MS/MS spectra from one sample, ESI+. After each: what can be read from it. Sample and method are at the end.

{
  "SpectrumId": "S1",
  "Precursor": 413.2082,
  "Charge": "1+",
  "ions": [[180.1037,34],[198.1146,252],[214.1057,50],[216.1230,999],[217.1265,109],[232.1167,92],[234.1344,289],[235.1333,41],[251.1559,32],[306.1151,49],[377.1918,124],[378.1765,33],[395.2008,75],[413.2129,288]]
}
C16H33N2O10+; most likely C16H32N2O10 as [M+H]+. No structure assigned. Likely class: Organooxygen compounds. (p = 0.93). Retention 64 s.
Possible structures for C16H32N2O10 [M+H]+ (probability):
- O=C(CNCCCCNCC(=O)C(O)C(O)C(O)CO)C(O)C(O)C(O)CO (in silico) 0.06
- OC1COC(O)(CNCCCCNCC2(O)OCC(O)C(O)C2O)C(O)C1O (in silico) 0.05
- not listed 0.89
Assigned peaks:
- 214.1057 C10H16NO4+
- 216.1230 C10H18NO4+
- 232.1167 C10H18NO5+
- 234.1344 C10H20NO5+
- 235.1333 C14H19O3+
- 377.1918 C16H29N2O8+
- 395.2008 C16H31N2O9+
- 413.2129 C16H33N2O10+ (precursor)

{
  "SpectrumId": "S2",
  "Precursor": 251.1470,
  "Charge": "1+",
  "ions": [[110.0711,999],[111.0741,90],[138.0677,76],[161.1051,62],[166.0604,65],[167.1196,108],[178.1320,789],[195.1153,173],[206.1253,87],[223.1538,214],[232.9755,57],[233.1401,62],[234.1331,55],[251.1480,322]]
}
The ion is C12H19N4O2+. Likely class: Carboxylic acids and derivatives. (p = 0.91). Retention 316 s.
Possible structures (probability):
- Cyclo(histidyl-leucyl), CC(C)CC1NC(=O)C(Cc2cnc[nH]2)NC1=O as [M+H]+ 0.05
- Histidinyl-Isoleucine, CCC(C)C(NC(=O)C(N)Cc1c[nH]cn1)C(=O)O as [M+H-H2O]+ 0.03
- Histidinyl-Leucine, CC(C)CC(NC(=O)C(N)Cc1c[nH]cn1)C(=O)O as [M+H-H2O]+ 0.03
- not listed 0.89
Assigned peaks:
- 110.0711 C5H8N3+
- 161.1051 C5H13N4O2+
- 166.0604 C7H8N3O2+
- 167.1196 C9H15N2O+
- 178.1320 C10H16N3+
- 223.1538 C11H19N4O+
- 233.1401 C12H17N4O+
- 251.1480 C12H19N4O2+ (precursor)

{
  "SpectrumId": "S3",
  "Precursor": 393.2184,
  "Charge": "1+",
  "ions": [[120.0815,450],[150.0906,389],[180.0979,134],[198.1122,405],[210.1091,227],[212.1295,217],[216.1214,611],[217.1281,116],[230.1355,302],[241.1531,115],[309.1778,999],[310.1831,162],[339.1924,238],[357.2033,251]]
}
C17H33N2O8+; most likely C17H32N2O8 as [M+H]+. No structure assigned. (p = 0.94). Retention 519 s.
Assigned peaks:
- 120.0815 C8H10N+
- 150.0906 C9H12NO+
- 198.1122 C10H16NO3+
- 212.1295 C11H18NO3+
- 216.1214 C10H18NO4+
- 241.1531 C12H21N2O3+
- 339.1924 C17H27N2O5+
- 357.2033 C17H29N2O6+

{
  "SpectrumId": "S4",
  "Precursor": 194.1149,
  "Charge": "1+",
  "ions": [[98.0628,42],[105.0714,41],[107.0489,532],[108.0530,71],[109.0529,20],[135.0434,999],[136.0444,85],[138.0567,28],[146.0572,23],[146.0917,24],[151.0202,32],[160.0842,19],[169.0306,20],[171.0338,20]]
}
The ion is C11H16NO2+. (p = 0.92). Retention 1100 s.
Assigned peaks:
- 105.0714 C8H9+
- 107.0489 C7H7O+
- 135.0434 C8H7O2+

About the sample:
Source given for the study: Colostethus panamansis
MS platform: maXis
This injection: setting: ventral skin; medium: R2A broth; extract: ethyl acetate
Title: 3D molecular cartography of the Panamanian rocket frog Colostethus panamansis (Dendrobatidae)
